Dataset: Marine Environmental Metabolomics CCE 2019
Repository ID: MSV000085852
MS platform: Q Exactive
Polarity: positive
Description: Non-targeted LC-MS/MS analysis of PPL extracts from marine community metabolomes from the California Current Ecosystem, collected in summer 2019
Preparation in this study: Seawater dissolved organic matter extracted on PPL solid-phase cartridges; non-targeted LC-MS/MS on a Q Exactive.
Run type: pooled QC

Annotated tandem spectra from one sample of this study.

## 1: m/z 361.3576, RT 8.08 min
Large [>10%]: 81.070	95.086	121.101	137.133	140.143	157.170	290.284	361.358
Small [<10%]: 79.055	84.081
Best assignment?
Ion C24H45N2+, likely [M+H]+ of C24H44N2; structure open. Estimated probability 0.95.
Peak assignments: 79.055 = C6H7+ | 81.070 = C6H9+ | 84.081 = C5H10N+ | 95.086 = C7H11+ | 121.101 = C9H13+ | 137.133 = C10H17+ | 140.143 = C9H18N+ | 157.170 = C9H21N2+ | 290.284 = C20H36N+ (loss of C4H9N) | 361.358 = C24H45N2+ (precursor)
Candidates for C24H44N2 [M+H]+, with the chance of each: CC(C)=CCCC(C)=CCCC(C)=CCN(CC=C(C)C)CCCCN (in silico), p=0.21 | not listed, p=0.79

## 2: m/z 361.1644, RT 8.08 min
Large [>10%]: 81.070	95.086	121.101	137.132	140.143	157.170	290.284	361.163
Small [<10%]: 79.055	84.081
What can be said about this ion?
The ion is C20H25O6+. Estimated probability 1.00.
Peak assignments: 79.055 = C6H7+ | 81.070 = C6H9+ | 95.086 = C7H11+ | 121.101 = C9H13+ | 137.132 = C10H17+ | 361.163 = C20H25O6+ (precursor)

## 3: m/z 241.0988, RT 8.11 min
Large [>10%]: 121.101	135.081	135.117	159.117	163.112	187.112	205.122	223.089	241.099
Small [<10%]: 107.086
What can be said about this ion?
The ion is C13H18ClO2+. Estimated probability 0.99.
Peak assignments: 107.086 = C8H11+ (loss of C5H7ClO2) | 121.101 = C9H13+ (loss of C4H5ClO2) | 135.081 = C9H11O+ (loss of C4H7ClO) | 135.117 = C10H15+ (loss of C3H3ClO2) | 159.117 = C12H15+ (loss of CH3ClO2) | 163.112 = C11H15O+ (loss of C2H3ClO) | 187.112 = C13H15O+ (loss of H3ClO) | 205.122 = C13H17O2+ (loss of HCl) | 223.089 = C13H16ClO+ (loss of H2O) | 241.099 = C13H18ClO2+ (precursor)

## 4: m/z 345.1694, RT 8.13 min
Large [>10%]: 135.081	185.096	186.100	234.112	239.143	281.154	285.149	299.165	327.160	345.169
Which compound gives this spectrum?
The ion is C20H25O5+. Estimated probability 1.00.
Peak assignments: 135.081 = C9H11O+ | 185.096 = C13H13O+ (loss of C7H12O4) | 239.143 = C17H19O+ (loss of C3H6O4) | 281.154 = C19H21O2+ (loss of CH2O2 + H2O) | 285.149 = C18H21O3+ (loss of C2H4O2) | 299.165 = C19H23O3+ (loss of CH2O2) | 327.160 = C20H23O4+ (loss of H2O) | 345.169 = C20H25O5+ (precursor)

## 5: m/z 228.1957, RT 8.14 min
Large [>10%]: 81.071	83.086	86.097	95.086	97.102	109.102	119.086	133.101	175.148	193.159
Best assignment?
The ion is C13H26NO2+. Likely class: Fatty Acyls. Estimated probability 1.00.
Peak assignments: 81.071 = C6H9+ (loss of C7H17NO2) | 83.086 = C6H11+ (loss of C7H15NO2) | 86.097 = C5H12N+ (loss of C8H14O2) | 95.086 = C7H11+ (loss of C6H15NO2) | 97.102 = C7H13+ (loss of C6H13NO2) | 109.102 = C8H13+ (loss of C5H13NO2) | 119.086 = C9H11+ (loss of C4H15NO2) | 175.148 = C13H19+ (loss of 2 H2O + NH3) | 193.159 = C13H21O+ (loss of H2O + NH3)

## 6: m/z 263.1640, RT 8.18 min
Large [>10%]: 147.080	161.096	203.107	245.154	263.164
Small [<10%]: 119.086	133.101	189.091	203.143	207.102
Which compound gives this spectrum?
The ion is C16H23O3+. Estimated probability 1.00.
Peak assignments: 119.086 = C9H11+ (loss of C7H12O3) | 147.080 = C10H11O+ (loss of C6H12O2) | 161.096 = C11H13O+ (loss of C5H10O2) | 189.091 = C12H13O2+ (loss of C4H10O) | 203.107 = C13H15O2+ (loss of C3H8O) | 203.143 = C14H19O+ (loss of C2H4O2) | 207.102 = C12H15O3+ (loss of C4H8) | 245.154 = C16H21O2+ (loss of H2O) | 263.164 = C16H23O3+ (precursor)

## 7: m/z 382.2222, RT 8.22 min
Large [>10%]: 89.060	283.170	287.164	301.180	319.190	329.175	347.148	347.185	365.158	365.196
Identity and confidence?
Ion C20H32NO6+, likely [M+NH4]+ of C20H28O6; structure open. Estimated probability 0.98.
Peak assignments: 89.060 = C4H9O2+ | 283.170 = C19H23O2+ (loss of CH9NO4) | 287.164 = C18H23O3+ (loss of C2H9NO3) | 319.190 = C19H27O4+ (loss of CH5NO2) | 329.175 = C20H25O4+ (loss of 2 H2O + NH3) | 347.185 = C20H27O5+ (loss of H2O + NH3) | 365.196 = C20H29O6+ (loss of NH3)

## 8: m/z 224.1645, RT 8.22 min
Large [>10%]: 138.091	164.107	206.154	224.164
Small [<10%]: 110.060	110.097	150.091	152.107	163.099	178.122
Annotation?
The ion is C13H22NO2+. Estimated probability 1.00.
Peak assignments: 110.060 = C6H8NO+ (loss of C7H14O) | 110.097 = C7H12N+ (loss of C6H10O2) | 138.091 = C8H12NO+ (loss of C5H10O) | 150.091 = C9H12NO+ (loss of C4H10O) | 152.107 = C9H14NO+ (loss of C4H8O) | 164.107 = C10H14NO+ (loss of C3H8O) | 178.122 = C11H16NO+ (loss of C2H6O) | 206.154 = C13H20NO+ (loss of H2O) | 224.164 = C13H22NO2+ (precursor)
